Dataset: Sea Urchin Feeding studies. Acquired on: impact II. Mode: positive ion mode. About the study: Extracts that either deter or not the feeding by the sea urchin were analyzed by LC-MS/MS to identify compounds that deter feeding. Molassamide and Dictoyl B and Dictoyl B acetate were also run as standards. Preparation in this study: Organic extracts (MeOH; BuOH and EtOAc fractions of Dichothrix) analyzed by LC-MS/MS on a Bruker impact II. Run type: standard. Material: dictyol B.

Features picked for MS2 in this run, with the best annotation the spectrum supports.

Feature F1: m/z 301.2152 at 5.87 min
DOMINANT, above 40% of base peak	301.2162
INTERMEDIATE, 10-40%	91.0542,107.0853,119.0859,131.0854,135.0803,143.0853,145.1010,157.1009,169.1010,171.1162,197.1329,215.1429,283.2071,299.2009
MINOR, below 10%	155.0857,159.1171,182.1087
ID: Composition C20H29O2+; not identified further. (p = 1.00).
Peak formulas, by exact mass: m/z 91.0542 C7H7+; m/z 107.0853 C8H11+; m/z 119.0859 C9H11+; m/z 135.0803 C9H11O+; m/z 182.1087 C14H14+•; m/z 215.1429 C15H19O+; m/z 283.2071 C20H27O+; m/z 301.2162 C20H29O2+ (precursor)

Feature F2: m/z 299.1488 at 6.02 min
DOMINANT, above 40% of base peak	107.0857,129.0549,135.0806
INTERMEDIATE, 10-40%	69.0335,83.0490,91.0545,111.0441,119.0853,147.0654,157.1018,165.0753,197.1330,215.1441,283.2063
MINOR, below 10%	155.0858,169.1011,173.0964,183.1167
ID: C15H23O6+; most likely C15H22O6 as [M+H]+. No structure assigned. (p = 0.92).
Peak formulas, by exact mass: m/z 69.0335 C4H5O+; m/z 83.0490 C5H7O+; m/z 91.0545 C7H7+; m/z 107.0857 C8H11+; m/z 111.0441 C6H7O2+; m/z 119.0853 C9H11+; m/z 129.0549 C6H9O3+; m/z 135.0806 C9H11O+; m/z 147.0654 C6H11O4+; m/z 165.0753 C6H13O5+; m/z 173.0964 C12H13O+
Ranked candidates for C15H22O6 [M+H]+: Cc1ccc(C2OCC(O)C(C(O)C(O)CO)O2)cc1C, p=0.17; Cc1ccc(C2OC(CO)C(O)C(C(O)CO)O2)cc1C, p=0.08; Cc1ccc(C2OCC(O)C(C(O)C(O)CO)O2)c(C)c1, p=0.06; not listed, p=0.69

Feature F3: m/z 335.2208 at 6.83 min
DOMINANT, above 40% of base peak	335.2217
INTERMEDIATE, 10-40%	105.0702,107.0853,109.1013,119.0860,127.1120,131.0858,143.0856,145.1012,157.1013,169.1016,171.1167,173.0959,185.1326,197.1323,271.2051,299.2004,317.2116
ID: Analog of Verrucarol (CC1=CC2OC3CC(O)C(C)(C2(CO)CC1)C31CO1); mass difference +68.0626, +C5H8. Ion C20H31O4+, neutral C20H30O4. The formula is firmer than the structure.
Peak formulas, by exact mass: m/z 105.0702 C8H9+; m/z 107.0853 C8H11+; m/z 109.1013 C8H13+; m/z 119.0860 C9H11+; m/z 173.0959 C12H13O+; m/z 271.2051 C19H27O+; m/z 299.2004 C20H27O2+; m/z 317.2116 C20H29O3+; m/z 335.2217 C20H31O4+ (precursor)

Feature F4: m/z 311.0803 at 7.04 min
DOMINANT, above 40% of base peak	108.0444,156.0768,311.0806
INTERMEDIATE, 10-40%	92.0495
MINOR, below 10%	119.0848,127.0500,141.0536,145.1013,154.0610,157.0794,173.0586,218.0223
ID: C12H14N4O4S, seen as [M+H]+. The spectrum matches Sulfadimethoxine, COc1cc(NS(=O)(=O)c2ccc(N)cc2)nc(OC)n1 (MSI level 2).
Peak formulas, by exact mass: m/z 92.0495 C6H6N+ (*c1ccc(N)cc1); m/z 108.0444 C6H6NO+; m/z 127.0500 C5H7N2O2+; m/z 154.0610 C6H8N3O2+ (*Nc1cc(OC)nc(OC)n1); m/z 156.0768 C6H10N3O2+ (*Nc1cc(OC)nc(OC)n1); m/z 218.0223 C6H8N3O4S+ (*S(=O)(=O)Nc1cc(OC)nc(OC)n1); m/z 311.0806 C12H15N4O4S+ (precursor)

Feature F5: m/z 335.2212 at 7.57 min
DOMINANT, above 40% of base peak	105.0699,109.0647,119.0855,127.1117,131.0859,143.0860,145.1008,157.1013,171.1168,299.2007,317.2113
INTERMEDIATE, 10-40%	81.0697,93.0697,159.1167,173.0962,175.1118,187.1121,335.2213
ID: Composition C20H31O4+; not identified further. (p = 1.00).
Peak formulas, by exact mass: m/z 81.0697 C6H9+; m/z 93.0697 C7H9+; m/z 105.0699 C8H9+; m/z 109.0647 C7H9O+; m/z 119.0855 C9H11+; m/z 127.1117 C8H15O+; m/z 173.0962 C12H13O+; m/z 175.1118 C12H15O+; m/z 187.1121 C13H15O+; m/z 299.2007 C20H27O2+; m/z 317.2113 C20H29O3+; m/z 335.2213 C20H31O4+ (precursor)

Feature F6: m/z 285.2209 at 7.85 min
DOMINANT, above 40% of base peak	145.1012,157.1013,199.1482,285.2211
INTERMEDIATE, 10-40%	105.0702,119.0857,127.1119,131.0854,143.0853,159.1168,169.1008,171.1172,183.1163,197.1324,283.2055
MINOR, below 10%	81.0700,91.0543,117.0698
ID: Composition C20H29O+; not identified further. (p = 1.00).
Peak formulas, by exact mass: m/z 81.0700 C6H9+; m/z 91.0543 C7H7+; m/z 105.0702 C8H9+; m/z 117.0698 C9H9+; m/z 119.0857 C9H11+; m/z 127.1119 C8H15O+; m/z 285.2211 C20H29O+ (precursor)

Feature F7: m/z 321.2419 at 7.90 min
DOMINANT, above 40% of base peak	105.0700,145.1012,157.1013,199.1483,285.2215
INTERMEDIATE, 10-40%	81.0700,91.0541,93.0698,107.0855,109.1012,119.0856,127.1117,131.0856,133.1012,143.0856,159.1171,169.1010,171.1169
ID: Composition C20H33O3+; not identified further. (p = 1.00).
Peak formulas, by exact mass: m/z 81.0700 C6H9+; m/z 91.0541 C7H7+; m/z 93.0698 C7H9+; m/z 105.0700 C8H9+; m/z 107.0855 C8H11+; m/z 109.1012 C8H13+; m/z 119.0856 C9H11+; m/z 127.1117 C8H15O+; m/z 285.2215 C20H29O+

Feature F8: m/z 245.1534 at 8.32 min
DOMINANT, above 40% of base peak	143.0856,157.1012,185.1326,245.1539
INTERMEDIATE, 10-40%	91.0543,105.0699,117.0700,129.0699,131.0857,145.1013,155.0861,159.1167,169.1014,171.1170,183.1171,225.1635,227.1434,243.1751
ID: Composition C16H21O2+; not identified further. (p = 1.00).
Peak formulas, by exact mass: m/z 91.0543 C7H7+; m/z 105.0699 C8H9+; m/z 117.0700 C9H9+; m/z 129.0699 C10H9+; m/z 227.1434 C16H19O+; m/z 245.1539 C16H21O2+ (precursor)

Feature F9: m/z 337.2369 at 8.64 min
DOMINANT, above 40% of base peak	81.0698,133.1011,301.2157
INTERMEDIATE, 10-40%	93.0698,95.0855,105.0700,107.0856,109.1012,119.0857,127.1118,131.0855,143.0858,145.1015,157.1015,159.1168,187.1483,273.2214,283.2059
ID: Composition C20H33O4+; not identified further. (p = 1.00).
Peak formulas, by exact mass: m/z 81.0698 C6H9+; m/z 93.0698 C7H9+; m/z 95.0855 C7H11+; m/z 105.0700 C8H9+; m/z 107.0856 C8H11+; m/z 109.1012 C8H13+; m/z 119.0857 C9H11+; m/z 127.1118 C8H15O+; m/z 273.2214 C19H29O+; m/z 283.2059 C20H27O+; m/z 301.2157 C20H29O2+

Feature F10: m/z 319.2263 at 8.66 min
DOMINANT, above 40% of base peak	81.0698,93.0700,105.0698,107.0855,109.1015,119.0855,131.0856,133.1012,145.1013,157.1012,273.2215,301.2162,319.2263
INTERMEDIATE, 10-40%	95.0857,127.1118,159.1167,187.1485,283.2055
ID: Composition C20H31O3+; not identified further. (p = 1.00).
Peak formulas, by exact mass: m/z 81.0698 C6H9+; m/z 93.0700 C7H9+; m/z 95.0857 C7H11+; m/z 105.0698 C8H9+; m/z 107.0855 C8H11+; m/z 109.1015 C8H13+; m/z 119.0855 C9H11+; m/z 127.1118 C8H15O+; m/z 273.2215 C19H29O+; m/z 283.2055 C20H27O+; m/z 301.2162 C20H29O2+; m/z 319.2263 C20H31O3+ (precursor)

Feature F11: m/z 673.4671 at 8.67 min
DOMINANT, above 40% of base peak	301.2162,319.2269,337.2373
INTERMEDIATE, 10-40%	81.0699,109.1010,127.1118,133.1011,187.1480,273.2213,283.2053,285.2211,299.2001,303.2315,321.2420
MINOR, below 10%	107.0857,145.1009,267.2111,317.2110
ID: Composition C40H65O8+; not identified further. (p = 0.97).
Peak formulas, by exact mass: m/z 81.0699 C6H9+; m/z 107.0857 C8H11+; m/z 109.1010 C8H13+; m/z 127.1118 C8H15O+; m/z 267.2111 C20H27+; m/z 273.2213 C19H29O+; m/z 283.2053 C20H27O+; m/z 285.2211 C20H29O+; m/z 299.2001 C20H27O2+; m/z 301.2162 C20H29O2+; m/z 303.2315 C20H31O2+; m/z 317.2110 C20H29O3+; m/z 319.2269 C20H31O3+; m/z 321.2420 C20H33O3+; m/z 337.2373 C20H33O4+

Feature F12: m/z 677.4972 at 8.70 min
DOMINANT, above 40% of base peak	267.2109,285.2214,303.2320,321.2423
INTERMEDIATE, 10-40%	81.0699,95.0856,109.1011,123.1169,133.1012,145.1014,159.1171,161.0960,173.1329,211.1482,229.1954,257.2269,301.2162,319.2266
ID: Composition C40H69O8+; not identified further. (p = 0.94).
Peak formulas, by exact mass: m/z 81.0699 C6H9+; m/z 95.0856 C7H11+; m/z 109.1011 C8H13+; m/z 123.1169 C9H15+; m/z 161.0960 C11H13O+; m/z 229.1954 C17H25+; m/z 257.2269 C19H29+; m/z 267.2109 C20H27+; m/z 285.2214 C20H29O+; m/z 301.2162 C20H29O2+; m/z 303.2320 C20H31O2+; m/z 319.2266 C20H31O3+; m/z 321.2423 C20H33O3+

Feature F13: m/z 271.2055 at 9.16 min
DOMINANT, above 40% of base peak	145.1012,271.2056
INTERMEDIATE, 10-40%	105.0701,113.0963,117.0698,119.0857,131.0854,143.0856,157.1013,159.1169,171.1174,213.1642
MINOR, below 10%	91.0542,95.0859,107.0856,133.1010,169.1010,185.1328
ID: Composition C19H27O+; not identified further. (p = 1.00).
Peak formulas, by exact mass: m/z 91.0542 C7H7+; m/z 95.0859 C7H11+; m/z 105.0701 C8H9+; m/z 107.0856 C8H11+; m/z 113.0963 C7H13O+; m/z 117.0698 C9H9+; m/z 119.0857 C9H11+; m/z 213.1642 C16H21+; m/z 271.2056 C19H27O+ (precursor)
Ranked candidates for C19H26O [M+H]+: CC(=O)C1(C)CCCC2(C)c3cc(C)ccc3CCC12, p=0.10; CC12CCC3C(=CC=C4CCCCC43C)C1CCC2=O, p=0.03; not listed, p=0.87

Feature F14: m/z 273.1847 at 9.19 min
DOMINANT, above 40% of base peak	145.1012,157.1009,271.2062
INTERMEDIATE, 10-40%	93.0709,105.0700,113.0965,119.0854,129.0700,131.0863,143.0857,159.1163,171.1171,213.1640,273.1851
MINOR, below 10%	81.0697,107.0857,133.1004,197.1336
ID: Composition C18H25O2+; not identified further. (p = 0.96).
Peak formulas, by exact mass: m/z 81.0697 C6H9+; m/z 93.0709 C7H9+; m/z 105.0700 C8H9+; m/z 107.0857 C8H11+; m/z 113.0965 C7H13O+; m/z 119.0854 C9H11+; m/z 129.0700 C10H9+; m/z 213.1640 C16H21+; m/z 273.1851 C18H25O2+ (precursor)
Ranked candidates for C18H26O3 [M+H-H2O]+: CC1C=CC2=CCCCC2C1CCC1CC(O)CC(=O)O1, p=0.11; not listed, p=0.89

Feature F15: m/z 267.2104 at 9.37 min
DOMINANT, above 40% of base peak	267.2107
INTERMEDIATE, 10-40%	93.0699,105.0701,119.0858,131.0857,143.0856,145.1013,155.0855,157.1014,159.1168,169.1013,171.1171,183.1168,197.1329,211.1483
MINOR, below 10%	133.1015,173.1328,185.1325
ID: Composition C20H27+; not identified further. (p = 1.00).
Peak formulas, by exact mass: m/z 93.0699 C7H9+; m/z 105.0701 C8H9+; m/z 119.0858 C9H11+; m/z 267.2107 C20H27+ (precursor)

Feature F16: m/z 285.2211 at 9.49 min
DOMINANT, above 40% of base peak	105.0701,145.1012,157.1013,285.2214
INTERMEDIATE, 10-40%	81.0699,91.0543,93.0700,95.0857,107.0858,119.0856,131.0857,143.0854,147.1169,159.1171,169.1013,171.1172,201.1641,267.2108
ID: Composition C20H29O+; not identified further. (p = 1.00).
Peak formulas, by exact mass: m/z 81.0699 C6H9+; m/z 91.0543 C7H7+; m/z 93.0700 C7H9+; m/z 95.0857 C7H11+; m/z 105.0701 C8H9+; m/z 107.0858 C8H11+; m/z 119.0856 C9H11+; m/z 201.1641 C15H21+; m/z 267.2108 C20H27+; m/z 285.2214 C20H29O+ (precursor)

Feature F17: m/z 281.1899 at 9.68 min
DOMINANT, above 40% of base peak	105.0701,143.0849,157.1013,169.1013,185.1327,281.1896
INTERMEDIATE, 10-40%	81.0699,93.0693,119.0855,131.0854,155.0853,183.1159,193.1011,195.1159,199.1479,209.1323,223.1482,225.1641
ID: Composition C20H25O+; not identified further. (p = 1.00).
Peak formulas, by exact mass: m/z 81.0699 C6H9+; m/z 93.0693 C7H9+; m/z 105.0701 C8H9+; m/z 119.0855 C9H11+; m/z 193.1011 C15H13+; m/z 195.1159 C15H15+; m/z 209.1323 C16H17+; m/z 223.1482 C17H19+; m/z 225.1641 C17H21+; m/z 281.1896 C20H25O+ (precursor)

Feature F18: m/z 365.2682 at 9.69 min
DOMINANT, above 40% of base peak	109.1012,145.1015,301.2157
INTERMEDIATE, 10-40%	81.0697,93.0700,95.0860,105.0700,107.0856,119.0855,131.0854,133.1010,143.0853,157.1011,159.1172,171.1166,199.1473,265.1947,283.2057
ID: Composition C22H37O4+; not identified further. (p = 0.99).
Peak formulas, by exact mass: m/z 81.0697 C6H9+; m/z 93.0700 C7H9+; m/z 95.0860 C7H11+; m/z 105.0700 C8H9+; m/z 107.0856 C8H11+; m/z 109.1012 C8H13+; m/z 119.0855 C9H11+; m/z 265.1947 C20H25+; m/z 283.2057 C20H27O+; m/z 301.2157 C20H29O2+

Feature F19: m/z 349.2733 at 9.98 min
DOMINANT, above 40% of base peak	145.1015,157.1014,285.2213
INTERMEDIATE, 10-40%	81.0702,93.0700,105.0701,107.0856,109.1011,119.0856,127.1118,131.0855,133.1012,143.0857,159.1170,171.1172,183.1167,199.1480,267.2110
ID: Ion formula probably C22H37O3+. (p = 0.80).
Peak formulas, by exact mass: m/z 81.0702 C6H9+; m/z 93.0700 C7H9+; m/z 105.0701 C8H9+; m/z 107.0856 C8H11+; m/z 109.1011 C8H13+; m/z 119.0856 C9H11+; m/z 127.1118 C8H15O+; m/z 267.2110 C20H27+; m/z 285.2213 C20H29O+

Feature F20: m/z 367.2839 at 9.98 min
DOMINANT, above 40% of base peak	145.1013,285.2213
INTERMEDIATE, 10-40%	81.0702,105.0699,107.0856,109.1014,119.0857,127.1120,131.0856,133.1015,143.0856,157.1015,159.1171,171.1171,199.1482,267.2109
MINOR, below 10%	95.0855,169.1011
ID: Composition C22H39O4+; not identified further. (p = 0.95).
Peak formulas, by exact mass: m/z 81.0702 C6H9+; m/z 95.0855 C7H11+; m/z 105.0699 C8H9+; m/z 107.0856 C8H11+; m/z 109.1014 C8H13+; m/z 119.0857 C9H11+; m/z 127.1120 C8H15O+; m/z 267.2109 C20H27+; m/z 285.2213 C20H29O+

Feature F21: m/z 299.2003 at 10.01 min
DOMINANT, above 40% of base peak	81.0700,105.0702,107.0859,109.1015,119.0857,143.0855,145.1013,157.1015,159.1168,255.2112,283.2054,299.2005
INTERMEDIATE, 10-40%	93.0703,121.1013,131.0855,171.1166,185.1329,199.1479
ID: Composition C20H27O2+; not identified further. (p = 0.99).
Peak formulas, by exact mass: m/z 81.0700 C6H9+; m/z 93.0703 C7H9+; m/z 105.0702 C8H9+; m/z 107.0859 C8H11+; m/z 109.1015 C8H13+; m/z 119.0857 C9H11+; m/z 255.2112 C19H27+; m/z 299.2005 C20H27O2+ (precursor)

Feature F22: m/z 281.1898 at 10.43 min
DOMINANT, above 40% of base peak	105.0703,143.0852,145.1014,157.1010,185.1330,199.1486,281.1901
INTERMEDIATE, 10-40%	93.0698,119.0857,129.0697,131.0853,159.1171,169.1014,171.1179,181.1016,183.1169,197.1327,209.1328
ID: Composition C20H25O+; not identified further. (p = 1.00).
Peak formulas, by exact mass: m/z 93.0698 C7H9+; m/z 105.0703 C8H9+; m/z 119.0857 C9H11+; m/z 129.0697 C10H9+; m/z 181.1016 C14H13+; m/z 209.1328 C16H17+; m/z 281.1901 C20H25O+ (precursor)

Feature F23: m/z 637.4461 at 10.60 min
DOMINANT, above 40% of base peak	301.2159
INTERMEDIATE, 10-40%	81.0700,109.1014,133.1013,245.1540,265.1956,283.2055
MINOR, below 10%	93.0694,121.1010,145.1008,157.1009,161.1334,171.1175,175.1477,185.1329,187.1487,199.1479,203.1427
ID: Composition C40H61O6+; not identified further. (p = 0.98).
Peak formulas, by exact mass: m/z 81.0700 C6H9+; m/z 93.0694 C7H9+; m/z 109.1014 C8H13+; m/z 161.1334 C12H17+; m/z 175.1477 C13H19+; m/z 203.1427 C14H19O+; m/z 245.1540 C16H21O2+; m/z 265.1956 C20H25+; m/z 283.2055 C20H27O+; m/z 301.2159 C20H29O2+

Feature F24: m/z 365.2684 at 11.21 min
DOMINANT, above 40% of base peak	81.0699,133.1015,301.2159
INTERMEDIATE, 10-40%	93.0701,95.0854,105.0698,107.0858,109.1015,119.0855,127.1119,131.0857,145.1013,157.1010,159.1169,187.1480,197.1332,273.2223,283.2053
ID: Composition C22H37O4+; not identified further. (p = 1.00).
Peak formulas, by exact mass: m/z 81.0699 C6H9+; m/z 93.0701 C7H9+; m/z 95.0854 C7H11+; m/z 105.0698 C8H9+; m/z 107.0858 C8H11+; m/z 109.1015 C8H13+; m/z 119.0855 C9H11+; m/z 127.1119 C8H15O+; m/z 273.2223 C19H29O+; m/z 283.2053 C20H27O+; m/z 301.2159 C20H29O2+

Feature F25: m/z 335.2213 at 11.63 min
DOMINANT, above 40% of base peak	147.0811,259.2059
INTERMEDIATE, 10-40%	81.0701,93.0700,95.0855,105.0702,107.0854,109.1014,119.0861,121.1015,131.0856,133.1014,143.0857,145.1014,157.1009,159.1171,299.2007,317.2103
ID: Composition C20H31O4+; not identified further. (p = 0.99).
Peak formulas, by exact mass: m/z 81.0701 C6H9+; m/z 93.0700 C7H9+; m/z 95.0855 C7H11+; m/z 105.0702 C8H9+; m/z 107.0854 C8H11+; m/z 109.1014 C8H13+; m/z 119.0861 C9H11+; m/z 147.0811 C10H11O+; m/z 259.2059 C18H27O+; m/z 299.2007 C20H27O2+; m/z 317.2103 C20H29O3+

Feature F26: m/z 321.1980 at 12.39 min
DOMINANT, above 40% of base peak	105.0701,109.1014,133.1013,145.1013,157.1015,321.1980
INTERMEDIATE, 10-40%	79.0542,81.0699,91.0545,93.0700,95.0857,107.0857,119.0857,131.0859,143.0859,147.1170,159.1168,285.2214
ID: Level 4: C20H30ClO+.
Peak formulas, by exact mass: m/z 79.0542 C6H7+; m/z 81.0699 C6H9+; m/z 91.0545 C7H7+; m/z 93.0700 C7H9+; m/z 95.0857 C7H11+; m/z 105.0701 C8H9+; m/z 107.0857 C8H11+; m/z 109.1014 C8H13+; m/z 119.0857 C9H11+; m/z 285.2214 C20H29O+; m/z 321.1980 C20H30ClO+ (precursor)

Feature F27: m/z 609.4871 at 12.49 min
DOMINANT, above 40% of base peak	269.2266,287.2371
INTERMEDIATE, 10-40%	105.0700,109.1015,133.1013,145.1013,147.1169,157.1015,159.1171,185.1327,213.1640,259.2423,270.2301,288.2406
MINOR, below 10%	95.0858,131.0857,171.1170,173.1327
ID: Composition C40H65O4+; not identified further. (p = 0.98).
Peak formulas, by exact mass: m/z 95.0858 C7H11+; m/z 105.0700 C8H9+; m/z 109.1015 C8H13+; m/z 213.1640 C16H21+; m/z 259.2423 C19H31+; m/z 269.2266 C20H29+; m/z 287.2371 C20H31O+

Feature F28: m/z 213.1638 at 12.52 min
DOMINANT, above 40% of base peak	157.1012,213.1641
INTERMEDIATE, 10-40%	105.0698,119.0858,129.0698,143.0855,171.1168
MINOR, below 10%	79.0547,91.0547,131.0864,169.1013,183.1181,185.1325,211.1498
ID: Composition C16H21+; not identified further. (p = 0.99).
Peak formulas, by exact mass: m/z 79.0547 C6H7+; m/z 91.0547 C7H7+; m/z 105.0698 C8H9+; m/z 119.0858 C9H11+; m/z 129.0698 C10H9+; m/z 213.1641 C16H21+ (precursor)

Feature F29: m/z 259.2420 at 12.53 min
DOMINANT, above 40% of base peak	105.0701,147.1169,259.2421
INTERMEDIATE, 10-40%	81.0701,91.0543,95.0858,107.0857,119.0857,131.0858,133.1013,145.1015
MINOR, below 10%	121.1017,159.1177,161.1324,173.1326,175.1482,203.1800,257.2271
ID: Composition C19H31+; not identified further. (p = 1.00) Possibly an in-source product of F27.
Peak formulas, by exact mass: m/z 81.0701 C6H9+; m/z 91.0543 C7H7+; m/z 95.0858 C7H11+; m/z 105.0701 C8H9+; m/z 107.0857 C8H11+; m/z 119.0857 C9H11+; m/z 161.1324 C12H17+; m/z 175.1482 C13H19+; m/z 203.1800 C15H23+; m/z 259.2421 C19H31+ (precursor)
